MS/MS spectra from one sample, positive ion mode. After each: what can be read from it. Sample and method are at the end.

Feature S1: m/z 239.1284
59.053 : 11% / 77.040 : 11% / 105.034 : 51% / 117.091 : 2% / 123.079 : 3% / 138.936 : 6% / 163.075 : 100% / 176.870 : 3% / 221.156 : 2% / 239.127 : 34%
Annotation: Ion C13H19O4+, likely [M+H]+ of C13H18O4; structure open. Class: Benzene and substituted derivatives. It comes off at 30 s.
Fragment ions: 239.127 = C13H19O4+ precursor; 163.075 = C10H11O2+ (loss of C3H8O2); 105.034 = C7H5O+
Chance of each structure for C13H18O4 [M+H]+: 1-(2-hydroxypropoxy)propan-2-yl benzoate, CC(O)COCC(C)OC(=O)c1ccccc1: 30%; 3-(3-hydroxypropoxy)propyl benzoate, O=C(OCCCOCCCO)c1ccccc1: 12%; 2-(2-hydroxypropoxy)propyl benzoate, CC(O)COC(C)COC(=O)c1ccccc1: 6%; 1-(1-hydroxypropan-2-yloxy)propan-2-yl benzoate, CC(CO)OCC(C)OC(=O)c1ccccc1: 6%; 2-(1-hydroxypropan-2-yloxy)propyl benzoate, CC(CO)OC(C)COC(=O)c1ccccc1: 3%; none of these: 43%

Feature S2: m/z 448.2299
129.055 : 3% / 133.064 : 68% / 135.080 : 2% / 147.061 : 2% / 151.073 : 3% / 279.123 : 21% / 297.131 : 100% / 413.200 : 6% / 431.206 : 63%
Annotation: Ion C24H34NO7+, likely [M+NH4]+ of C24H30O7; structure open. It comes off at 36 s.
Fragment ions: 431.206 = C24H31O7+ (loss of NH3); 297.131 = C15H21O6+; 279.123 = C15H19O5+; 133.064 = C9H9O+

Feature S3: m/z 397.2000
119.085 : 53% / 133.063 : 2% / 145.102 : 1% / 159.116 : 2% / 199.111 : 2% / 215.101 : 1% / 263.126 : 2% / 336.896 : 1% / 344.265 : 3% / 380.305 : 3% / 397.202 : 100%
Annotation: Ion formula C24H29O5+; adduct and structure open. It comes off at 39 s.
Fragment ions: 397.202 = C24H29O5+ precursor; 263.126 = C15H19O4+; 119.085 = C9H11+
Chance of each structure for C24H30O6 [M+H-H2O]+: Dimethyldibenzylidene sorbitol, Cc1ccc(C2OC3COC(c4ccc(C)c(C)c4)OC3C(C(O)CO)O2)cc1C: 21%; Cc1ccc(C)c(C2OC3COC(c4cc(C)ccc4C)OC3C(C(O)CO)O2)c1: 7%; none of these: 72%

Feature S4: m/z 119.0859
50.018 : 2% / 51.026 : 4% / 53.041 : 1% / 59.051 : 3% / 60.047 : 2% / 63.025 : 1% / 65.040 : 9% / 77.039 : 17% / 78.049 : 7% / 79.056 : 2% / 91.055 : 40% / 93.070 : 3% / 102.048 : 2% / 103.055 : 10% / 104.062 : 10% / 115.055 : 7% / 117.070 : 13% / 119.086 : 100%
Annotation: Ion formula C9H11+; adduct and structure open. Class: Benzene and substituted derivatives. Possibly formed in the source. It comes off at 41 s.
Fragment ions: 119.086 = C9H11+ precursor; 104.062 = C8H8+•; 103.055 = C8H7+ (loss of CH4); 93.070 = C7H9+ (loss of C2H2); 91.055 = C7H7+ (loss of C2H4); 77.039 = C6H5+ (loss of C3H6)

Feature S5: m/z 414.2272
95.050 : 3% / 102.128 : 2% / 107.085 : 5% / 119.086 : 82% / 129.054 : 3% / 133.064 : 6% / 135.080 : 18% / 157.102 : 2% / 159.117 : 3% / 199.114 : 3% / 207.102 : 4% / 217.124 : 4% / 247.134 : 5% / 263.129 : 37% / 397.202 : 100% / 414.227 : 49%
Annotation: Ion C24H32NO5+, likely [M+NH4]+ of C24H28O5; structure open. It comes off at 57 s.
Fragment ions: 414.227 = C24H32NO5+ precursor; 397.202 = C24H29O5+ (loss of NH3); 263.129 = C15H19O4+; 247.134 = C15H19O3+; 135.080 = C9H11O+; 133.064 = C9H9O+; 119.086 = C9H11+; 107.085 = C8H11+

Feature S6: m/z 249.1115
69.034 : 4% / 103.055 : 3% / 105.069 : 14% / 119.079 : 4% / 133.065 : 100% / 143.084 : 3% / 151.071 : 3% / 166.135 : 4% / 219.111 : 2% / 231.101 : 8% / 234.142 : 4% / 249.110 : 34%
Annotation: Ion formula C14H17O4+; adduct and structure open. It comes off at 74 s.
Fragment ions: 249.110 = C14H17O4+ precursor; 231.101 = C14H15O3+ (loss of H2O); 133.065 = C9H9O+; 105.069 = C8H9+

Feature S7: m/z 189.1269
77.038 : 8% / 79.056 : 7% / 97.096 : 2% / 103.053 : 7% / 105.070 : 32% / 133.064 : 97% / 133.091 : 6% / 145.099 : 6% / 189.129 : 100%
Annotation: Ion formula C13H17O+; adduct and structure open. It comes off at 92 s.
Fragment ions: 189.129 = C13H17O+ precursor; 133.064 = C9H9O+ (loss of C4H8); 105.070 = C8H9+ (loss of C5H8O); 77.038 = C6H5+

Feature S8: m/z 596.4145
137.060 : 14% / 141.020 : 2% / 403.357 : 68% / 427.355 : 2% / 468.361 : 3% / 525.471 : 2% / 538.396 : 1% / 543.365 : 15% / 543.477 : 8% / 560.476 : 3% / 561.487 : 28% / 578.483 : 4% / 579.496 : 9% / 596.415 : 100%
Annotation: Ion C33H58NO8+, likely [M+NH4]+ of C33H54O8; structure open. It comes off at 167 s.
Fragment ions: 596.415 = C33H58NO8+ precursor; 543.365 = C33H51O6+ (loss of 2 H2O + NH3); 403.357 = C27H47O2+; 137.060 = C8H9O2+

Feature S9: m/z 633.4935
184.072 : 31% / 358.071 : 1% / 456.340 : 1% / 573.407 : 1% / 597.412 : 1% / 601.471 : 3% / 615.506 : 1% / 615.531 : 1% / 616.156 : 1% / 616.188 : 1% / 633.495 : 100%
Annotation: Level 3: SM 29:1;O2 | C34H69N2O6P | [M+H]+. It comes off at 235 s.
Fragment ions: 633.495 = C34H70N2O6P+ precursor; 601.471 = C33H66N2O5P+ (loss of CH4O)

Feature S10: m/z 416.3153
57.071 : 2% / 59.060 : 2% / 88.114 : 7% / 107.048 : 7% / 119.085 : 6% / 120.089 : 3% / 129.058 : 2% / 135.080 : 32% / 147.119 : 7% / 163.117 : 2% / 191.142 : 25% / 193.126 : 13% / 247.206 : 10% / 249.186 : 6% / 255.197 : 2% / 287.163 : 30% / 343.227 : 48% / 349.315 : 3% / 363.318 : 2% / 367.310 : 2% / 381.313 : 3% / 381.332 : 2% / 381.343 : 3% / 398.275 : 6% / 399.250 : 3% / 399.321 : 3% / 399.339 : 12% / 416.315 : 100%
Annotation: Ion formula C26H42NO3+; adduct and structure open. Class: Benzene and substituted derivatives. It comes off at 259 s.
Fragment ions: 416.315 = C26H42NO3+ precursor; 343.227 = C22H31O3+ (loss of C4H11N); 287.163 = C18H23O3+; 249.186 = C16H25O2+; 247.206 = C17H27O+; 191.142 = C13H19O+; 135.080 = C9H11O+; 119.085 = C9H11+; 107.048 = C7H7O+
Chance of each structure for C26H38O3 [M+NH4]+: CC(C)(C)c1ccc(OCCCOCCCOc2ccc(C(C)(C)C)cc2)cc1 (in silico): 11%; none of these: 89%

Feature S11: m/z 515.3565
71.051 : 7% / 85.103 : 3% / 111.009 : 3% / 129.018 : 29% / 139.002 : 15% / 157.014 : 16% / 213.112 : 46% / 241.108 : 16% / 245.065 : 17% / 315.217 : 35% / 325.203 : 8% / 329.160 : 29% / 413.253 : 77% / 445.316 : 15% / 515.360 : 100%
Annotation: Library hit: Butyryl trihexyl citrate; C28H50O8; [M+H]+; CCCCCCOC(=O)CC(CC(=O)OCCCCCC)(OC(=O)CCC)C(=O)OCCCCCC. It comes off at 276 s.
Fragment ions: 515.360 = C28H51O8+ precursor; 445.316 = C24H45O7+ from *OC(CC(=O)OCCCCCC)(CC(=O)OCCCCCC)C(=O)OCCCCCC; 413.253 = C22H37O7+; 329.160 = C16H25O7+; 325.203 = C18H29O5+; 315.217 = C17H31O5+; 245.065 = C10H13O7+; 241.108 = C12H17O5+; 213.112 = C11H17O4+; 157.014 = C6H5O5+; 129.018 = C5H5O4+

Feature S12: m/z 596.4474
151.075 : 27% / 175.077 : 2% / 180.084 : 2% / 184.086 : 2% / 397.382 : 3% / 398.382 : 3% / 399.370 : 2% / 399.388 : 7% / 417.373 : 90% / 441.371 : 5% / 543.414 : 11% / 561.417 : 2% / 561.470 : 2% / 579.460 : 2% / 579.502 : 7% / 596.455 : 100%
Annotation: Ion C34H62NO7+, likely [M+NH4]+ of C34H58O7; structure open. Class: Prenol lipids. It comes off at 282 s.
Fragment ions: 596.455 = C34H62NO7+ precursor; 417.373 = C28H49O2+; 151.075 = C9H11O2+
Chance of each structure for C34H58O7 [M+NH4]+: Cc1c(OC2OC(CO)C(O)C(O)C2O)cc2c(c1C)OC(C)(CCCC(C)CCCC(C)CCCC(C)C)CC2 (in silico): 8%; Cc1c(C)c2c(c(C3OC(CO)C(O)C(O)C3O)c1O)CCC(C)(CCCC(C)CCCC(C)CCCC(C)C)O2: 5%; none of these: 87%

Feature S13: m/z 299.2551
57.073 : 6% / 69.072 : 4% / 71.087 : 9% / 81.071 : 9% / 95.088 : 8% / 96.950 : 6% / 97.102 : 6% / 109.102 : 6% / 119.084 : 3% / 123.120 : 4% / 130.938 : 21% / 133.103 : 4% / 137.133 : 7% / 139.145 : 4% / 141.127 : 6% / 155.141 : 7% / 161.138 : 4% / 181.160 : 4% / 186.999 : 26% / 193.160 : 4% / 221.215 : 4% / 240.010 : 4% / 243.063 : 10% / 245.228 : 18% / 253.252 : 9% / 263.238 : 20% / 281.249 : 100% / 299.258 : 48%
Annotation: Ion C18H35O3+, likely [M+H]+ of C18H34O3; structure open. Class: Fatty Acyls. It comes off at 284 s.
Fragment ions: 299.258 = C18H35O3+ precursor; 281.249 = C18H33O2+ (loss of H2O); 263.238 = C18H31O+ (loss of 2 H2O); 253.252 = C17H33O+ (loss of CH2O2); 245.228 = C18H29+ (loss of 3 H2O); 181.160 = C12H21O+; 141.127 = C9H17O+; 137.133 = C10H17+; 109.102 = C8H13+
Chance of each structure for C18H34O3 [M+H]+: 10-Oxooctadecanoic acid, CCCCCCCCC(=O)CCCCCCCCC(=O)O: 16%; FA 18:1+1O, CCCCCCCCC1OC1CCCCCCCC(=O)O: 7%; 9-Oxooctadecanoic acid, CCCCCCCCCC(=O)CCCCCCCC(=O)O: 4%; 8-oxo-octadecanoic acid, CCCCCCCCCCC(=O)CCCCCCC(=O)O: 4%; none of these: 69%

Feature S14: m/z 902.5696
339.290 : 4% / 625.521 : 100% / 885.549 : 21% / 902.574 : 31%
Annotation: Ion formula C47H85NO13P+; adduct and structure open. Class: Glycerophospholipids. It comes off at 327 s.
Fragment ions: 902.574 = C47H85NO13P+ precursor; 885.549 = C47H82O13P+ (loss of NH3); 339.290 = C21H39O3+

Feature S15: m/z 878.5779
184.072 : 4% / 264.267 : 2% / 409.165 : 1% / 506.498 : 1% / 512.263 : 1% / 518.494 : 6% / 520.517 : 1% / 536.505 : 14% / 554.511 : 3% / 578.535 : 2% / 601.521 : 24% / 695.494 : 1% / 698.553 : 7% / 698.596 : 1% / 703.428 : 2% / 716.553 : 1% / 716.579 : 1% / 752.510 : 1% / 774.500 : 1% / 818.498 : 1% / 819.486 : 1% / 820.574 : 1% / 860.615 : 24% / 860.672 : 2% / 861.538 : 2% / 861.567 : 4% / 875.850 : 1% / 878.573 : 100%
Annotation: Ion formula C45H85NO13P+; adduct and structure open. Class: Glycerophospholipids. It comes off at 335 s.
Fragment ions: 878.573 = C45H85NO13P+ precursor; 752.510 = C38H75NO11P+; 698.553 = C40H76NO8+; 601.521 = C39H69O4+; 554.511 = C34H68NO4+; 536.505 = C34H66NO3+; 518.494 = C34H64NO2+; 409.165 = C24H25O6+; 264.267 = C18H34N+

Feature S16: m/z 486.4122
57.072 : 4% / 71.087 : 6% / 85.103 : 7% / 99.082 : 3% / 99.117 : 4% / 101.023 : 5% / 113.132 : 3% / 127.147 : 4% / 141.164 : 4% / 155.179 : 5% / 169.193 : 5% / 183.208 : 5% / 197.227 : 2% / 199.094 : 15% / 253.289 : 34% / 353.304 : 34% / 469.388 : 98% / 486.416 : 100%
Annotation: Ion C28H56NO5+, likely [M+NH4]+ of C28H52O5; structure open. It comes off at 343 s.
Fragment ions: 486.416 = C28H56NO5+ precursor; 469.388 = C28H53O5+ (loss of NH3); 353.304 = C22H41O3+; 253.289 = C18H37+; 155.179 = C11H23+; 141.164 = C10H21+; 101.023 = C4H5O3+; 99.117 = C7H15+

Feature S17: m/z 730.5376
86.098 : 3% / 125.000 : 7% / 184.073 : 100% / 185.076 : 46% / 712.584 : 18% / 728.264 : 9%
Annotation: Fragments are those of a phosphatidylcholine. Mass fits PC 32:2, C40H76NO8P, as [M+H]+. It comes off at 359 s.
Fragment ions: 184.073 = C5H15NO4P+; 125.000 = C2H6O4P+

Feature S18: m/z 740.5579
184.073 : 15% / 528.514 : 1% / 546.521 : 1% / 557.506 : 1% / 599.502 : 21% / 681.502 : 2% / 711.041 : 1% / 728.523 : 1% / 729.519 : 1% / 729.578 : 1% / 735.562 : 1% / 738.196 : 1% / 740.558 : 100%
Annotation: [M+H]+ of PC O-34:4, C42H78NO7P (rule-based lipid annotation). Sum composition; the individual chains are not resolved. It comes off at 359 s.
Fragment ions: 740.558 = C42H79NO7P+ precursor; 599.502 = C39H67O4+; 184.073 = C5H15NO4P+

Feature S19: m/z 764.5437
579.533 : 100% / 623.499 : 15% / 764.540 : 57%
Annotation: Fragments are those of a phosphatidylserine. Mass fits PS 34:0, C40H78NO10P, as [M+H]+. Sum composition; the individual chains are not resolved. It comes off at 379 s.
Fragment ions: 764.540 = C40H79NO10P+ precursor; 623.499 = C34H72O7P+; 579.533 = C37H71O4+

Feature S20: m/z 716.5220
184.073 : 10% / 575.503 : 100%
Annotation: Ion formula C39H75NO8P+; adduct and structure open. Class: Glycerophospholipids. It comes off at 384 s.
Fragment ions: 575.503 = C37H67O4+; 184.073 = C5H15NO4P+

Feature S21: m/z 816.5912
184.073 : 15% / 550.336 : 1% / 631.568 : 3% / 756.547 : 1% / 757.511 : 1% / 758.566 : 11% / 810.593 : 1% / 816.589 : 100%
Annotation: Ion C48H83NO7P+, likely [M+H]+ of C48H82NO7P; structure open. Class: Glycerophospholipids. It comes off at 393 s.
Fragment ions: 816.589 = C48H83NO7P+ precursor; 631.568 = C41H75O4+; 184.073 = C5H15NO4P+

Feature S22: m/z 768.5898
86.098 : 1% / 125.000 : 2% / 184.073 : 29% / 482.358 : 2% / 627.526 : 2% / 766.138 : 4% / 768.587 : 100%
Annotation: Level 3: PC O-36:4 | C44H82NO7P | [M+H]+. Sum composition; the individual chains are not resolved. It comes off at 395 s.
Fragment ions: 768.587 = C44H83NO7P+ precursor; 482.358 = C24H53NO6P+; 184.073 = C5H15NO4P+; 125.000 = C2H6O4P+

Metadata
Organism: Homo sapiens
Neuropathy: no neuropathy
Clinical group: Pre-diabetic
Method: reversed-phase LC-MS QTOF positive mode
Material: plasma
Title: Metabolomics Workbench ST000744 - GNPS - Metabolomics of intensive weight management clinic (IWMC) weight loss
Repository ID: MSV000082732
